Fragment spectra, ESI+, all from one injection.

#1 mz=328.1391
m/z 70.065 intensidad 763 <C4H8N+>
m/z 72.081 intensidad 834 <C4H10N+>
m/z 84.081 intensidad 999 <C5H10N+>
m/z 86.097 intensidad 554 <C5H12N+>
m/z 100.076 intensidad 818 <C5H10NO+>
m/z 114.091 intensidad 625 <C6H12NO+>
m/z 116.070 intensidad 454 <C5H10NO2+>
m/z 188.176 intensidad 524
m/z 199.144 intensidad 454
m/z 310.128 intensidad 817 <C15H20NO6+ (loss of H2O)>
Likely formula C15H21NO7 ([M+H]+, ion C15H22NO7+). (p = 0.89). Retention 0.7 min.

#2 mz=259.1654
m/z 72.081 intensidad 235 <C4H10N+>
m/z 84.081 intensidad 647 <C5H10N+>
m/z 86.097 intensidad 999 <C5H12N+>
m/z 100.076 intensidad 908 <C5H10NO+>
m/z 103.123 intensidad 247 <C5H15N2+>
m/z 114.091 intensidad 288 <C6H12NO+>
m/z 128.107 intensidad 339 <C7H14NO+>
m/z 129.102 intensidad 220 <C6H13N2O+>
m/z 142.032 intensidad 537
m/z 232.072 intensidad 297
Likely formula C12H22N2O4 ([M+H]+, ion C12H23N2O4+). Likely class: Carboxylic acids and derivatives. (p = 0.91). Retention 1.3 min.

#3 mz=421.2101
m/z 81.070 intensidad 22 <C6H9+>
m/z 89.060 intensidad 35
m/z 93.070 intensidad 26 <C7H9+>
m/z 109.101 intensidad 26 <C8H13+>
m/z 114.091 intensidad 25 <C6H12NO+>
m/z 131.118 intensidad 26 <C6H15N2O+>
m/z 133.086 intensidad 22
m/z 255.174 intensidad 45 <C18H23O+>
m/z 403.296 intensidad 23
m/z 421.210 intensidad 999 <precursor>
Likely formula C23H30N2O4 ([M+Na]+, ion C23H30N2NaO4+). Likely class: Phenols. This ion alone may not settle the call. (p = 0.92). Retention 3.1 min.

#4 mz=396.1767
m/z 70.065 intensidad 296 <C4H8N+>
m/z 72.081 intensidad 999 <C4H10N+>
m/z 84.081 intensidad 349 <C5H10N+>
m/z 86.097 intensidad 570 <C5H12N+>
m/z 120.081 intensidad 526 <C8H10N+>
m/z 129.102 intensidad 206 <C6H13N2O+>
m/z 136.076 intensidad 621 <C8H10NO+>
m/z 182.081 intensidad 324 <C9H12NO3+>
m/z 187.108 intensidad 539 <C8H15N2O3+>
m/z 215.103 intensidad 275 <C9H15N2O4+>
Likely formula C18H25N3O7 ([M+H]+, ion C18H26N3O7+). Likely class: Polypeptides. (p = 0.98). Retention 1.2 min.
Candidates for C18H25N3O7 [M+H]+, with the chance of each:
0.49 Val-Asp-Tyr, CC(C)C(N)C(=O)NC(CC(=O)O)C(=O)NC(Cc1ccc(O)cc1)C(=O)O
0.51 not listed

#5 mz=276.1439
m/z 86.096 intensidad 255 <C5H12N+>
m/z 126.055 intensidad 265 <C6H8NO2+>
m/z 138.055 intensidad 999 <C7H8NO2+>
m/z 143.118 intensidad 151
m/z 144.065 intensidad 216 <C6H10NO3+>
m/z 159.028 intensidad 130 <C6H7O5+>
m/z 168.065 intensidad 157
m/z 230.139 intensidad 237 <C11H20NO4+ (loss of CH2O2)>
m/z 258.133 intensidad 196 <C12H20NO5+ (loss of H2O)>
m/z 276.143 intensidad 165 <precursor>
Composition C12H22NO6+; not identified further. (p = 1.00). Retention 0.4 min.
Candidates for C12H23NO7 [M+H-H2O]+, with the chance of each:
0.24 CC(C)CC(NC(C=O)C(O)C(O)C(O)CO)C(=O)O
0.06 CC(C)CC(NCC(=O)C(O)C(O)C(O)CO)C(=O)O
0.70 not listed

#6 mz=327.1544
m/z 178.123 intensidad 226 <C11H16NO+>
m/z 222.113 intensidad 500 <C12H16NO3+>
m/z 224.128 intensidad 373 <C12H18NO3+>
m/z 249.123 intensidad 233 <C13H17N2O3+ (loss of C2H6O3)>
m/z 250.107 intensidad 999 <C13H16NO4+ (loss of C2H7NO2)>
m/z 264.123 intensidad 282 <C14H18NO4+ (loss of CH5NO2)>
m/z 267.134 intensidad 463 <C13H19N2O4+ (loss of C2H4O2)>
m/z 274.107 intensidad 419 <C15H16NO4+ (loss of 2 H2O + NH3)>
m/z 292.117 intensidad 887 <C15H18NO5+ (loss of H2O + NH3)>
m/z 293.121 intensidad 187
Ion formula probably C15H23N2O6+. (p = 0.52). Retention 2.3 min.

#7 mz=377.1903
m/z 70.065 intensidad 418 <C4H8N+>
m/z 72.081 intensidad 343 <C4H10N+>
m/z 84.081 intensidad 390 <C5H10N+>
m/z 86.096 intensidad 999 <C5H12N+>
m/z 96.044 intensidad 331 <C5H6NO+>
m/z 116.070 intensidad 349 <C5H10NO2+>
m/z 215.139 intensidad 197 <C10H19N2O3+>
m/z 216.123 intensidad 448 <C10H18NO4+>
m/z 293.149 intensidad 674 <C15H21N2O4+ (loss of CH8O4)>
m/z 341.171 intensidad 667 <C16H25N2O6+ (loss of 2 H2O)>
Likely formula C16H28N2O8 ([M+H]+, ion C16H29N2O8+). Likely class: Carboxylic acids and derivatives. (p = 0.92). Retention 0.7 min.

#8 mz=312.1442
m/z 70.065 intensidad 767 <C4H8N+>
m/z 84.081 intensidad 364 <C5H10N+>
m/z 116.071 intensidad 316 <C5H10NO2+>
m/z 120.081 intensidad 311 <C8H10N+>
m/z 136.076 intensidad 999 <C8H10NO+>
m/z 169.134 intensidad 430
m/z 180.065 intensidad 470 <C9H10NO3+>
m/z 248.128 intensidad 454 <C14H18NO3+ (loss of CH2O2 + H2O)>
m/z 276.122 intensidad 477 <C15H18NO4+ (loss of 2 H2O)>
m/z 294.133 intensidad 520 <C15H20NO5+ (loss of H2O)>
Likely formula C15H21NO6 ([M+H]+, ion C15H22NO6+). (p = 0.93). Retention 0.9 min.

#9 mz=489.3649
m/z 70.065 intensidad 142 <C4H8N+>
m/z 72.081 intensidad 196 <C4H10N+>
m/z 84.081 intensidad 96 <C5H10N+>
m/z 86.097 intensidad 999 <C5H12N+>
m/z 116.070 intensidad 80 <C5H10NO2+>
m/z 129.102 intensidad 76 <C6H13N2O+>
m/z 199.179 intensidad 51 <C11H23N2O+>
m/z 201.123 intensidad 58 <C9H17N2O3+>
m/z 245.186 intensidad 320 <C12H25N2O3+>
m/z 256.115 intensidad 257 <C10H16N4O4+•>
Composition C24H49N4O6+; not identified further. Likely class: Carboxylic acids and derivatives. (p = 0.98). Retention 1.6 min.
Candidates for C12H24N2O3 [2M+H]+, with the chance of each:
0.27 H-Leu-Ile-OH, CCC(C)C(NC(=O)C(N)CC(C)C)C(=O)O
0.13 Leucylleucine, CC(C)CC(N)C(=O)NC(CC(C)C)C(=O)O
0.11 Isoleucylisoleucine, CCC(C)C(N)C(=O)NC(C(=O)O)C(C)CC
0.09 H-Ile-Leu-OH, CCC(C)C(N)C(=O)NC(CC(C)C)C(=O)O
0.40 not listed

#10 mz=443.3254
m/z 70.065 intensidad 178 <C4H8N+>
m/z 72.081 intensidad 816 <C4H10N+>
m/z 86.097 intensidad 999 <C5H12N+>
m/z 95.049 intensidad 185 <C6H7O+>
m/z 120.081 intensidad 211 <C8H10N+>
m/z 136.076 intensidad 120 <C8H10NO+>
m/z 171.149 intensidad 136 <C9H19N2O+>
m/z 185.165 intensidad 449 <C10H21N2O+>
m/z 213.160 intensidad 447 <C11H21N2O2+>
m/z 231.171 intensidad 292 <C11H23N2O3+>
Likely formula C22H42N4O5 ([M+H]+, ion C22H43N4O5+). Likely class: Polypeptides. (p = 0.98). Retention 2.6 min.

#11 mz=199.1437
m/z 72.081 intensidad 177 <C4H10N+>
m/z 128.071 intensidad 85 <C6H10NO2+ (loss of C4H9N)>
m/z 137.107 intensidad 67 <C8H13N2+ (loss of C2H6O2)>
m/z 151.087 intensidad 88 <C8H11N2O+ (loss of C2H8O)>
m/z 151.123 intensidad 73 <C9H15N2+ (loss of CH4O2)>
m/z 163.087 intensidad 111
m/z 181.098 intensidad 107
m/z 181.133 intensidad 999 <C10H17N2O+ (loss of H2O)>
m/z 182.137 intensidad 111
m/z 199.144 intensidad 533 <precursor>
Composition C10H19N2O2+; not identified further. (p = 0.98). Retention 0.5 min.

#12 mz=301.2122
m/z 70.065 intensidad 74 <C4H8N+>
m/z 72.081 intensidad 50 <C4H10N+>
m/z 84.081 intensidad 69 <C5H10N+>
m/z 86.097 intensidad 133 <C5H12N+>
m/z 124.112 intensidad 47 <C8H14N+>
m/z 128.107 intensidad 41 <C7H14NO+>
m/z 142.123 intensidad 999 <C8H16NO+>
m/z 143.127 intensidad 79
m/z 156.138 intensidad 57 <C9H18NO+>
m/z 301.212 intensidad 138 <precursor>
Likely formula C15H28N2O4 ([M+H]+, ion C15H29N2O4+). Likely class: Carboxylic acids and derivatives. (p = 0.94). Retention 2.3 min.

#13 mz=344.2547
m/z 70.065 intensidad 88 <C4H8N+>
m/z 72.081 intensidad 80 <C4H10N+>
m/z 84.081 intensidad 82 <C5H10N+>
m/z 86.097 intensidad 999 <C5H12N+>
m/z 140.071 intensidad 91 <C7H10NO2+>
m/z 150.091 intensidad 70 <C9H12NO+>
m/z 199.180 intensidad 383 <C11H23N2O+>
m/z 204.065 intensidad 199
m/z 227.176 intensidad 145 <C12H23N2O2+>
m/z 309.179 intensidad 70
Likely formula C17H33N3O4 ([M+H]+, ion C17H34N3O4+). (p = 0.96). Retention 2.2 min.

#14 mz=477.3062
m/z 70.065 intensidad 144 <C4H8N+>
m/z 72.081 intensidad 999 <C4H10N+>
m/z 84.081 intensidad 140 <C5H10N+>
m/z 86.097 intensidad 818 <C5H12N+>
m/z 120.081 intensidad 105 <C8H10N+>
m/z 166.086 intensidad 216 <C9H12NO2+>
m/z 185.165 intensidad 618 <C10H21N2O+>
m/z 213.160 intensidad 598 <C11H21N2O2+>
m/z 265.154 intensidad 359 <C14H21N2O3+>
m/z 477.300 intensidad 156
Likely formula C25H40N4O5 ([M+H]+, ion C25H41N4O5+). Likely class: Polypeptides. (p = 0.98). Retention 2.8 min.
Candidates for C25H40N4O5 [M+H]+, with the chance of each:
0.19 CCC(C)C(N)C(=O)NC(C(=O)NC(C(=O)NC(Cc1ccccc1)C(=O)O)C(C)C)C(C)C (in silico)
0.03 CC(C)CC(N)C(=O)NC(C(=O)NC(C(=O)NC(Cc1ccccc1)C(=O)O)C(C)C)C(C)C (in silico)
0.78 not listed

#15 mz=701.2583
m/z 50.942 intensidad 23
m/z 88.972 intensidad 25
m/z 98.061 intensidad 27
m/z 113.934 intensidad 27
m/z 126.055 intensidad 113 <C6H8NO2+>
m/z 138.055 intensidad 999 <C7H8NO2+>
m/z 168.066 intensidad 532 <C8H10NO3+>
m/z 246.982 intensidad 32
m/z 318.118 intensidad 160 <C13H20NO8+>
m/z 690.425 intensidad 29
Composition C27H45N2O19+; not identified further. Likely class: Organooxygen compounds. (p = 0.99). Retention 1.2 min.

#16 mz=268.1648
m/z 70.065 intensidad 569 <C4H8N+>
m/z 72.081 intensidad 395 <C4H10N+>
m/z 84.081 intensidad 677 <C5H10N+>
m/z 86.097 intensidad 361 <C5H12N+>
m/z 116.070 intensidad 237 <C5H10NO2+>
m/z 120.080 intensidad 430 <C8H10N+>
m/z 129.102 intensidad 255 <C6H13N2O+>
m/z 209.129 intensidad 999 <C11H17N2O2+ (loss of C2H5NO)>
m/z 226.155 intensidad 360 <C11H20N3O2+ (loss of C2H2O)>
m/z 268.165 intensidad 812 <precursor>
Ion formula probably C13H22N3O3+. (p = 0.74). Retention 1.2 min.

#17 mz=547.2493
m/z 70.065 intensidad 146 <C4H8N+>
m/z 72.081 intensidad 194 <C4H10N+>
m/z 86.097 intensidad 270 <C5H12N+>
m/z 110.071 intensidad 999 <C5H8N3+>
m/z 138.066 intensidad 118 <C6H8N3O+>
m/z 164.118 intensidad 241 <C9H14N3+>
m/z 209.140 intensidad 751
m/z 210.142 intensidad 74
m/z 237.135 intensidad 601 <C11H17N4O2+>
m/z 547.252 intensidad 172 <precursor>
Likely formula C25H34N6O8 ([M+H]+, ion C25H35N6O8+). Likely class: Polypeptides. (p = 0.98). Retention 0.8 min.
Candidates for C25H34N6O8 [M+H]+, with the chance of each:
0.22 CC(C)C(NC(=O)C(N)Cc1cnc[nH]1)C(=O)NC(CCC(=O)O)C(=O)NC(Cc1ccc(O)cc1)C(=O)O (in silico)
0.78 not listed

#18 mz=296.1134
m/z 70.066 intensidad 557 <C4H8N+>
m/z 72.081 intensidad 807 <C4H10N+>
m/z 84.081 intensidad 971 <C5H10N+>
m/z 86.097 intensidad 999 <C5H12N+>
m/z 120.081 intensidad 697 <C8H10N+>
m/z 129.102 intensidad 474
m/z 130.086 intensidad 433 <C6H12NO2+>
m/z 136.076 intensidad 430 <C8H10NO+>
m/z 147.113 intensidad 386
m/z 164.071 intensidad 822 <C9H10NO2+>
Likely formula C14H17NO6 ([M+H]+, ion C14H18NO6+). (p = 0.81). Retention 1.9 min.

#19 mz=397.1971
m/z 72.081 intensidad 337 <C4H10N+>
m/z 84.081 intensidad 94 <C5H10N+>
m/z 86.097 intensidad 96 <C5H12N+>
m/z 150.091 intensidad 627 <C9H12NO+>
m/z 152.107 intensidad 150 <C9H14NO+>
m/z 168.102 intensidad 147 <C9H14NO2+>
m/z 186.112 intensidad 456 <C9H16NO3+>
m/z 244.097 intensidad 104
m/z 343.165 intensidad 999 <C19H23N2O4+ (loss of 3 H2O)>
m/z 344.169 intensidad 234
Likely formula C19H28N2O7 ([M+H]+, ion C19H29N2O7+). (p = 0.90). Retention 2.4 min.

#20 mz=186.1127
m/z 70.065 intensidad 238 <C4H8N+>
m/z 71.049 intensidad 270 <C4H7O+>
m/z 84.081 intensidad 108 <C5H10N+>
m/z 84.960 intensidad 120
m/z 86.097 intensidad 142 <C5H12N+>
m/z 112.112 intensidad 225 <C7H14N+ (loss of C2H2O3)>
m/z 126.055 intensidad 79 <C6H8NO2+ (loss of C3H8O)>
m/z 140.107 intensidad 999 <C8H14NO+ (loss of CH2O2)>
m/z 141.111 intensidad 96
m/z 186.113 intensidad 301 <precursor>
Composition C9H16NO3+; not identified further. (p = 1.00). Retention 1.9 min.

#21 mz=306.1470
m/z 70.065 intensidad 150 <C4H8N+>
m/z 72.081 intensidad 558 <C4H10N+>
m/z 84.081 intensidad 181 <C5H10N+>
m/z 86.096 intensidad 225 <C5H12N+>
m/z 100.076 intensidad 196 <C5H10NO+>
m/z 104.053 intensidad 190 <C4H10NS+>
m/z 129.102 intensidad 999 <C6H13N2O+>
m/z 133.032 intensidad 139 <C5H9O2S+>
m/z 150.058 intensidad 457 <C5H12NO2S+>
m/z 157.097 intensidad 226 <C7H13N2O2+>
Likely formula C12H23N3O4S ([M+H]+, ion C12H24N3O4S+). Likely class: Carboxylic acids and derivatives. (p = 0.97). Retention 1.0 min.
Candidates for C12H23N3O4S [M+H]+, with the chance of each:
0.23 Val-Gly-Met, CSCCC(NC(=O)CNC(=O)C(N)C(C)C)C(=O)O
0.10 Gly-Val-Met, CSCCC(NC(=O)C(NC(=O)CN)C(C)C)C(=O)O
0.67 not listed

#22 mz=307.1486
m/z 70.065 intensidad 215 <C4H8N+>
m/z 72.081 intensidad 559 <C4H10N+>
m/z 84.081 intensidad 426 <C5H10N+>
m/z 86.096 intensidad 548 <C5H12N+>
m/z 132.102 intensidad 293 <C6H14NO2+>
m/z 138.055 intensidad 295 <C7H8NO2+>
m/z 150.091 intensidad 500 <C9H12NO+>
m/z 159.113 intensidad 430 <C7H15N2O2+>
m/z 253.118 intensidad 999 <C12H17N2O4+ (loss of 3 H2O)>
m/z 290.122 intensidad 239 <C12H20NO7+ (loss of NH3)>
Ion formula probably C12H23N2O7+. This ion alone may not settle the call. (p = 0.77). Retention 0.4 min.

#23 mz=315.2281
m/z 70.065 intensidad 94 <C4H8N+>
m/z 84.081 intensidad 101 <C5H10N+>
m/z 86.097 intensidad 231 <C5H12N+>
m/z 88.076 intensidad 58 <C4H10NO+>
m/z 114.066 intensidad 64
m/z 140.107 intensidad 142 <C8H14NO+>
m/z 156.138 intensidad 999 <C9H18NO+>
m/z 157.133 intensidad 67 <C8H17N2O+>
m/z 157.142 intensidad 75
m/z 315.229 intensidad 127 <precursor>
Likely formula C16H30N2O4 ([M+H]+, ion C16H31N2O4+). Likely class: Carboxylic acids and derivatives. (p = 0.93). Retention 2.3 min.

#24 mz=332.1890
m/z 81.070 intensidad 406 <C6H9+>
m/z 95.086 intensidad 481 <C7H11+>
m/z 149.133 intensidad 432 <C11H17+>
m/z 173.133 intensidad 711 <C13H17+>
m/z 191.143 intensidad 431 <C13H19O+>
m/z 201.127 intensidad 481 <C14H17O+>
m/z 219.138 intensidad 999 <C14H19O2+>
m/z 237.148 intensidad 764 <C14H21O3+ (loss of C2H9NOS)>
m/z 255.159 intensidad 884 <C14H23O4+ (loss of C2H7NS)>
m/z 315.162 intensidad 433 <C16H27O4S+ (loss of NH3)>
Composition C16H30NO4S+; not identified further. (p = 0.90). Retention 3.2 min.

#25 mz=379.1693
m/z 86.096 intensidad 417 <C5H12N+>
m/z 96.044 intensidad 138 <C5H6NO+>
m/z 132.102 intensidad 247 <C6H14NO2+>
m/z 150.091 intensidad 271 <C9H12NO+>
m/z 164.107 intensidad 402 <C10H14NO+>
m/z 186.112 intensidad 126 <C9H16NO3+>
m/z 200.128 intensidad 336 <C10H18NO3+>
m/z 325.139 intensidad 999 <C15H21N2O6+ (loss of 3 H2O)>
m/z 326.142 intensidad 188
m/z 343.150 intensidad 163 <C15H23N2O7+ (loss of 2 H2O)>
Likely formula C15H26N2O9 ([M+H]+, ion C15H27N2O9+). Likely class: Carboxylic acids and derivatives. (p = 0.96). Retention 0.4 min.

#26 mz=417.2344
m/z 70.065 intensidad 331 <C4H8N+>
m/z 72.081 intensidad 271 <C4H10N+>
m/z 84.081 intensidad 218 <C5H10N+>
m/z 86.097 intensidad 999 <C5H12N+>
m/z 110.071 intensidad 139 <C5H8N3+>
m/z 116.071 intensidad 140 <C5H10NO2+>
m/z 129.102 intensidad 157 <C6H13N2O+>
m/z 143.118 intensidad 191 <C7H15N2O+>
m/z 171.113 intensidad 102 <C8H15N2O2+>
m/z 247.129 intensidad 124 <C10H19N2O5+>
Likely formula C18H32N4O7 ([M+H]+, ion C18H33N4O7+). Likely class: Polypeptides. (p = 0.95). Retention 2.0 min.

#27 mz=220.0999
m/z 61.011 intensidad 150 <C2H5S+>
m/z 72.081 intensidad 479 <C4H10N+>
m/z 73.084 intensidad 135
m/z 74.060 intensidad 251 <C3H8NO+>
m/z 84.081 intensidad 183 <C5H10N+>
m/z 88.039 intensidad 190 <C3H6NO2+>
m/z 126.091 intensidad 825 <C7H12NO+ (loss of C2H6O2S)>
m/z 133.032 intensidad 512 <C5H9O2S+ (loss of C4H9NO)>
m/z 174.095 intensidad 999 <C8H16NOS+ (loss of CH2O2)>
m/z 220.100 intensidad 311 <precursor>
Likely formula C9H17NO3S ([M+H]+, ion C9H18NO3S+). Likely class: Carboxylic acids and derivatives. (p = 0.93). Retention 0.5 min.
Candidates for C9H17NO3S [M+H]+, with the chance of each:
0.17 CSCCC(NC(C)C(C)=O)C(=O)O (in silico)
0.05 4-methylsulfanyl-2-(2-oxobutylamino)butanoic acid, CCC(=O)CNC(CCSC)C(=O)O
0.78 not listed

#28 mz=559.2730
m/z 70.065 intensidad 994 <C4H8N+>
m/z 72.081 intensidad 222 <C4H10N+>
m/z 84.081 intensidad 184 <C5H10N+>
m/z 86.097 intensidad 653 <C5H12N+>
m/z 116.071 intensidad 174 <C5H10NO2+>
m/z 129.102 intensidad 113 <C6H13N2O+>
m/z 184.072 intensidad 103 <C7H10N3O3+>
m/z 217.118 intensidad 999
m/z 230.077 intensidad 281 <C8H12N3O5+>
m/z 343.161 intensidad 176
Likely formula C23H38N6O10 ([M+H]+, ion C23H39N6O10+). Likely class: Polypeptides. (p = 0.99). Retention 1.7 min.

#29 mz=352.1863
m/z 70.065 intensidad 328 <C4H8N+>
m/z 72.081 intensidad 278 <C4H10N+>
m/z 84.081 intensidad 292 <C5H10N+>
m/z 86.096 intensidad 488 <C5H12N+>
m/z 116.071 intensidad 176 <C5H10NO2+>
m/z 120.081 intensidad 999 <C8H10N+>
m/z 136.076 intensidad 412 <C8H10NO+>
m/z 148.060 intensidad 293 <C5H10NO4+>
m/z 177.102 intensidad 602 <C10H13N2O+>
m/z 249.160 intensidad 204 <C14H21N2O2+>
Likely formula C17H25N3O5 ([M+H]+, ion C17H26N3O5+). (p = 0.98). Retention 1.0 min.

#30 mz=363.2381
m/z 81.070 intensidad 467 <C6H9+>
m/z 95.086 intensidad 308 <C7H11+>
m/z 107.086 intensidad 378 <C8H11+>
m/z 121.101 intensidad 681
m/z 125.096 intensidad 335 <C8H13O+>
m/z 166.086 intensidad 345
m/z 263.200 intensidad 354 <C17H27O2+>
m/z 273.185 intensidad 819 <C18H25O2+ (loss of H10O5)>
m/z 291.195 intensidad 999 <C18H27O3+ (loss of H8O4)>
m/z 309.206 intensidad 424 <C18H29O4+ (loss of 3 H2O)>
Likely formula C18H34O7 ([M+H]+, ion C18H35O7+). (p = 0.97). Retention 3.0 min.

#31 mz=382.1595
m/z 70.065 intensidad 273 <C4H8N+>
m/z 74.060 intensidad 623 <C3H8NO+>
m/z 84.081 intensidad 300 <C5H10N+>
m/z 86.097 intensidad 307 <C5H12N+>
m/z 120.081 intensidad 674 <C8H10N+>
m/z 129.066 intensidad 487 <C5H9N2O2+>
m/z 166.086 intensidad 641 <C9H12NO2+>
m/z 171.076 intensidad 844 <C7H11N2O3+>
m/z 189.087 intensidad 908 <C7H13N2O4+>
m/z 217.082 intensidad 999 <C8H13N2O5+>
Likely formula C17H23N3O7 ([M+H]+, ion C17H24N3O7+). (p = 0.93). Retention 1.5 min.
Candidates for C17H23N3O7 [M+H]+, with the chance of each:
0.09 Asp-Thr-Phe, CC(O)C(NC(=O)C(N)CC(=O)O)C(=O)NC(Cc1ccccc1)C(=O)O
0.07 Ser-Glu-Phe, NC(CO)C(=O)NC(CCC(=O)O)C(=O)NC(Cc1ccccc1)C(=O)O
0.04 Glu-Ser-Phe, NC(CCC(=O)O)C(=O)NC(CO)C(=O)NC(Cc1ccccc1)C(=O)O
0.80 not listed

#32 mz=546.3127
m/z 70.065 intensidad 385 <C4H8N+>
m/z 72.081 intensidad 340 <C4H10N+>
m/z 84.081 intensidad 190 <C5H10N+>
m/z 86.097 intensidad 999 <C5H12N+>
m/z 116.071 intensidad 183 <C5H10NO2+>
m/z 129.103 intensidad 150 <C6H13N2O+>
m/z 159.113 intensidad 144 <C7H15N2O2+>
m/z 173.129 intensidad 139 <C8H17N2O2+>
m/z 187.108 intensidad 229 <C8H15N2O3+>
m/z 300.191 intensidad 139 <C14H26N3O4+>
Likely formula C24H43N5O9 ([M+H]+, ion C24H44N5O9+). Likely class: Carboxylic acids and derivatives. (p = 0.96). Retention 1.9 min.

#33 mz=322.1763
m/z 70.066 intensidad 106 <C4H8N+>
m/z 72.081 intensidad 348 <C4H10N+>
m/z 84.081 intensidad 125 <C5H10N+>
m/z 86.097 intensidad 195 <C5H12N+>
m/z 116.071 intensidad 72 <C5H10NO2+>
m/z 120.081 intensidad 442 <C8H10N+>
m/z 124.076 intensidad 884 <C7H10NO+>
m/z 129.102 intensidad 999 <C6H13N2O+>
m/z 157.097 intensidad 191 <C7H13N2O2+>
m/z 166.086 intensidad 337 <C9H12NO2+>
Likely formula C16H23N3O4 ([M+H]+, ion C16H24N3O4+). (p = 0.99). Retention 2.1 min.

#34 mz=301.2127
m/z 72.081 intensidad 915 <C4H10N+>
m/z 84.081 intensidad 189 <C5H10N+>
m/z 86.097 intensidad 514 <C5H12N+>
m/z 132.102 intensidad 223 <C6H14NO2+>
m/z 142.123 intensidad 905 <C8H16NO+>
m/z 143.118 intensidad 506 <C7H15N2O+>
m/z 156.139 intensidad 999 <C9H18NO+>
m/z 171.113 intensidad 434 <C8H15N2O2+>
m/z 203.139 intensidad 209 <C9H19N2O3+ (loss of C6H10O)>
m/z 301.212 intensidad 262 <precursor>
Likely formula C15H28N2O4 ([M+H]+, ion C15H29N2O4+). (p = 0.99). Retention 1.9 min.
Candidates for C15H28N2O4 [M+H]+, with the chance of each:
0.11 CCCC(=O)NC(C(=O)NC(C(=O)O)C(C)C)C(C)CC
0.10 CCCC(=O)NC(C(=O)NC(C(=O)O)C(C)CC)C(C)C
0.79 not listed

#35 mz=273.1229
m/z 70.065 intensidad 141 <C4H8N+>
m/z 72.081 intensidad 113 <C4H10N+>
m/z 84.081 intensidad 175 <C5H10N+>
m/z 86.097 intensidad 215 <C5H12N+>
m/z 129.102 intensidad 80
m/z 195.091 intensidad 63 <C13H11N2+ (loss of C2H6O3)>
m/z 228.160 intensidad 109
m/z 237.102 intensidad 71 <C15H13N2O+ (loss of 2 H2O)>
m/z 255.113 intensidad 121 <C15H15N2O2+ (loss of H2O)>
m/z 273.123 intensidad 999 <precursor>
Likely formula C15H16N2O3 ([M+H]+, ion C15H17N2O3+). (p = 0.90). Retention 1.9 min.
Candidates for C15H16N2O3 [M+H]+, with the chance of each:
0.13 4-(9H-Pyrido[3,4-b]indol-1-yl)-1,2,4-butanetriol, OCC(O)CC(O)c1nccc2c1[nH]c1ccccc12
0.05 OCC(O)C(O)Cc1nccc2c1[nH]c1ccccc12 (in silico)
0.82 not listed

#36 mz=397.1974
m/z 70.065 intensidad 281 <C4H8N+>
m/z 72.081 intensidad 369 <C4H10N+>
m/z 84.081 intensidad 292 <C5H10N+>
m/z 86.097 intensidad 312 <C5H12N+>
m/z 116.071 intensidad 136 <C5H10NO2+>
m/z 150.091 intensidad 651 <C9H12NO+>
m/z 152.107 intensidad 141 <C9H14NO+>
m/z 186.113 intensidad 415 <C9H16NO3+>
m/z 343.166 intensidad 999 <C19H23N2O4+ (loss of 3 H2O)>
m/z 344.168 intensidad 249
Likely formula C19H28N2O7 ([M+H]+, ion C19H29N2O7+). (p = 0.92). Retention 1.7 min.

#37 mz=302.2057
m/z 70.065 intensidad 69 <C4H8N+>
m/z 72.081 intensidad 160 <C4H10N+>
m/z 84.081 intensidad 64 <C5H10N+>
m/z 86.097 intensidad 999 <C5H12N+>
m/z 116.071 intensidad 163 <C5H10NO2+>
m/z 159.113 intensidad 63
m/z 185.165 intensidad 114 <C10H21N2O+>
m/z 189.123 intensidad 78 <C8H17N2O3+>
m/z 199.180 intensidad 282 <C11H23N2O+>
m/z 227.176 intensidad 82
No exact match. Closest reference: H-Leu-Ile-OH, CCC(C)C(NC(=O)C(N)CC(C)C)C(=O)O ([M+H]+ 245.1860), shifted by +57.0215 (+C2H3NO). (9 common, 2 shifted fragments) So [M+H]+ of C14H27N3O4. Treat the relationship as a lead only. Retention 1.0 min.

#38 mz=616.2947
m/z 70.065 intensidad 757 <C4H8N+>
m/z 72.081 intensidad 115 <C4H10N+>
m/z 86.097 intensidad 311 <C5H12N+>
m/z 155.045 intensidad 88 <C6H7N2O3+>
m/z 172.072 intensidad 308 <C6H10N3O3+>
m/z 217.119 intensidad 999
m/z 218.122 intensidad 87
m/z 270.071 intensidad 98 <C10H12N3O6+>
m/z 287.098 intensidad 571
m/z 372.187 intensidad 113
Likely formula C25H41N7O11 ([M+H]+, ion C25H42N7O11+). Likely class: Peptidomimetics. (p = 0.95). Retention 1.7 min.

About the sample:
Source: Mus musculus
Instrument: Q Exactive
Study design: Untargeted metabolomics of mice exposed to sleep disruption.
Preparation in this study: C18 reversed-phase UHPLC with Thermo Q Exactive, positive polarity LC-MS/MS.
Strain: C57BL/6N
Method: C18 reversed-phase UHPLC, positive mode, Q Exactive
Treatment: sleep disruption (group not specified)
Study: ONR MouseStudy
